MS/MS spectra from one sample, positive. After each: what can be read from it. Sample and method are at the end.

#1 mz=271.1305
#1 109.065 | 8 C7H9O+
#2 127.113 | 7 C8H15O+
#3 137.060 | 10 C8H9O2+
#4 157.100 | 9 C12H13+
#5 169.098 | 7
#6 171.117 | 9 C13H15+
#7 193.121 | 7
#8 213.164 | 8
#9 231.175 | 9
#10 271.130 | 100 C15H20NaO3+ (precursor)
-> C15H20NaO3+; most likely C15H20O3 as [M+Na]+. No structure assigned. Observed at 3.5 min.
Structure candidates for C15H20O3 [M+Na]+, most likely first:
- 0.07 Terrecyclic Acid, C=C1C(=O)CC2C3CCC(C(=O)O)C12CC3(C)C
- 0.04 ophioceric acid, CC1=C2CC(C)(C)CC3CC3(C(=O)O)C2CC1=O
- 0.89 something else

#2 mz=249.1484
#1 109.102 | 9 C8H13+
#2 119.085 | 12 C9H11+
#3 147.114 | 10
#4 179.070 | 20 C10H11O3+ loss of C5H10
#5 189.127 | 9 C13H17O+ loss of C2H4O2
#6 207.138 | 24 C13H19O2+ loss of C2H2O
#7 233.152 | 19
#8 247.131 | 16
#9 247.168 | 11
#10 249.148 | 100 C15H21O3+ (precursor)
-> C15H21O3+; most likely C15H20O3 as [M+H]+. No structure assigned. Observed at 3.5 min.

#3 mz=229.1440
#1 109.101 | 100 C8H13+
#2 110.103 | 11
#3 119.086 | 8 C9H11+
#4 127.112 | 52 C8H15O+
#5 133.101 | 17 C10H13+ loss of C2H8O4
#6 137.096 | 14 C9H13O+ loss of C3H8O3
#7 155.106 | 29 C9H15O2+ loss of C3H6O2
#8 161.096 | 21 C11H13O+ loss of CH8O3
#9 179.107 | 42 C11H15O2+ loss of CH6O2
#10 197.117 | 27 C11H17O3+ loss of CH4O
-> C12H21O4+; most likely C12H20O4 as [M+H]+. No structure assigned. Observed at 3.0 min.

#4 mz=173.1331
#1 115.054 | 12 C9H7+ loss of C4H10
#2 119.086 | 12 C9H11+ loss of C4H6
#3 128.062 | 28
#4 129.069 | 28 C10H9+ loss of C3H8
#5 131.086 | 38 C10H11+ loss of C3H6
#6 143.085 | 53 C11H11+ loss of C2H6
#7 144.092 | 10
#8 145.101 | 13
#9 158.109 | 29 C12H14+•
#10 173.132 | 100 C13H17+ (precursor)
-> Ion formula C13H17+; adduct and structure open. Observed at 3.7 min.

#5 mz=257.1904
#1 119.087 | 19
#2 157.101 | 15 C12H13+
#3 159.116 | 15 C12H15+ loss of C6H10O
#4 170.107 | 14
#5 171.116 | 23 C13H15+ loss of C5H10O
#6 199.147 | 37 C15H19+ loss of C3H6O
#7 213.163 | 15 C16H21+ loss of C2H4O
#8 215.178 | 24
#9 239.179 | 19 C18H23+ loss of H2O
#10 257.190 | 100 C18H25O+ (precursor)
-> Ion formula C18H25O+; adduct and structure open. Observed at 5.8 min.
Structure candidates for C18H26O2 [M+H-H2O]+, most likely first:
- 0.21 CC(=O)C=CC=C(C)C=CC1=C(C)C(O)CCC1(C)C
- 0.05 CC(=O)C=CC=C(C)C=CC1=C(C)CCC(O)C1(C)C (in silico)
- 0.03 CC(=O)C=CC=C(C)C=CC1C(C)=CC(O)CC1(C)C
- 0.71 something else

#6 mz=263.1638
#1 95.048 | 17 C6H7O+
#2 109.100 | 18 C8H13+
#3 147.079 | 17
#4 159.117 | 18 C12H15+
#5 165.128 | 17 C11H17O+ loss of C5H6O2
#6 181.122 | 21 C11H17O2+ loss of C5H6O
#7 199.149 | 26 C15H19+ loss of CH2O2 + H2O
#8 217.158 | 27 C15H21O+ loss of CH2O2
#9 245.154 | 45 C16H21O2+ loss of H2O
#10 263.164 | 100 C16H23O3+ (precursor)
-> C16H23O3+; most likely C16H22O3 as [M+H]+. No structure assigned. Observed at 3.4 min.

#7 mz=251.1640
#1 109.102 | 25 C8H13+
#2 135.081 | 25
#3 145.102 | 20
#4 181.087 | 19
#5 191.142 | 40 C13H19O+ loss of C2H4O2
#6 205.123 | 19 C13H17O2+ loss of C2H6O
#7 215.143 | 21 C15H19O+ loss of 2 H2O
#8 233.117 | 38
#9 233.154 | 100 C15H21O2+ loss of H2O
#10 251.164 | 64 C15H23O3+ (precursor)
-> C15H23O3+; most likely C15H22O3 as [M+H]+. No structure assigned. Observed at 3.4 min.
Structure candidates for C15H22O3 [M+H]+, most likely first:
- 0.16 Warburganal, CC1(C)CCCC2(C)C1CC=C(C=O)C2(O)C=O
- 0.05 CC1(C)CCCC2(C)C3=C(COC3O)C(=O)CC12
- 0.79 something else

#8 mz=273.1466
#1 119.087 | 4
#2 133.101 | 7 C10H13+
#3 135.081 | 4
#4 145.102 | 4
#5 189.126 | 5 C11H18NaO+ loss of C4H4O2
#6 201.094 | 4
#7 255.132 | 4
#8 255.175 | 5
#9 256.265 | 6
#10 273.147 | 100 C15H22NaO3+ (precursor)
-> Ion formula C15H22NaO3+; adduct and structure open. Observed at 3.3 min.

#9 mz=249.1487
#1 121.101 | 12
#2 133.065 | 12 C9H9O+
#3 161.059 | 22 C10H9O2+ loss of C5H12O
#4 163.073 | 12
#5 179.070 | 33 C10H11O3+ loss of C5H10
#6 215.144 | 12
#7 231.139 | 78 C15H19O2+ loss of H2O
#8 232.141 | 10
#9 233.155 | 12
#10 249.149 | 100 C15H21O3+ (precursor)
-> Ion formula C15H21O3+; adduct and structure open. Observed at 4.0 min.

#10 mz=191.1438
#1 105.070 | 27 C8H9+ loss of C5H10O
#2 107.086 | 16 C8H11+ loss of C5H8O
#3 131.086 | 35 C10H11+ loss of C3H8O
#4 133.101 | 100 C10H13+ loss of C3H6O
#5 134.107 | 14
#6 135.080 | 25
#7 147.117 | 19 C11H15+ loss of C2H4O
#8 149.133 | 49 C11H17+ loss of C2H2O
#9 173.133 | 47 C13H17+ loss of H2O
#10 191.144 | 48 C13H19O+ (precursor)
-> Ion formula C13H19O+; adduct and structure open. Observed at 3.7 min.

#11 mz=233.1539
#1 131.086 | 7 C10H11+
#2 133.100 | 9
#3 135.081 | 11
#4 145.101 | 13
#5 163.075 | 20 C10H11O2+ loss of C5H10
#6 175.111 | 8 C12H15O+ loss of C3H6O
#7 177.091 | 8 C11H13O2+ loss of C4H8
#8 215.143 | 19 C15H19O+ loss of H2O
#9 216.148 | 8
#10 233.154 | 100 C15H21O2+ (precursor)
-> Ion formula C15H21O2+; adduct and structure open. Observed at 3.2 min.

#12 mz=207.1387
#1 105.070 | 16 C8H9+
#2 109.065 | 38 C7H9O+ loss of C6H10O
#3 111.081 | 21 C7H11O+ loss of C6H8O
#4 135.081 | 14
#5 147.118 | 19 C11H15+ loss of C2H4O2
#6 149.096 | 25 C10H13O+ loss of C3H6O
#7 151.075 | 59 C9H11O2+ loss of C4H8
#8 165.128 | 39 C11H17O+ loss of C2H2O
#9 189.127 | 39 C13H17O+ loss of H2O
#10 207.138 | 100 C13H19O2+ (precursor)
-> Ion formula C13H19O2+; adduct and structure open. Observed at 3.1 min.

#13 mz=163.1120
#1 95.049 | 100 C6H7O+ loss of C5H8
#2 105.069 | 96 C8H9+ loss of C3H6O
#3 107.084 | 61
#4 119.085 | 46 C9H11+ loss of C2H4O
#5 128.063 | 50
#6 135.117 | 49 C10H15+ loss of CO
#7 145.102 | 51
#8 147.081 | 51 C10H11O+ loss of CH4
#9 147.116 | 74
#10 163.112 | 82
-> Ion formula C11H15O+; adduct and structure open. Observed at 3.3 min.

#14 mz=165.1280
#1 95.049 | 30 C6H7O+ loss of C5H10
#2 96.053 | 5
#3 105.070 | 6 C8H9+ loss of C3H8O
#4 107.085 | 4 C8H11+ loss of C3H6O
#5 109.065 | 10 C7H9O+ loss of C4H8
#6 119.085 | 3 C9H11+ loss of C2H6O
#7 133.064 | 3
#8 135.080 | 3
#9 147.117 | 13 C11H15+ loss of H2O
#10 165.128 | 100 C11H17O+ (precursor)
-> Ion formula C11H17O+; adduct and structure open. Observed at 3.1 min.

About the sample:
Source: Cyanobacteria
Instrument: maXis
Study: Cyanobacteria Plate 32 33 34
MassIVE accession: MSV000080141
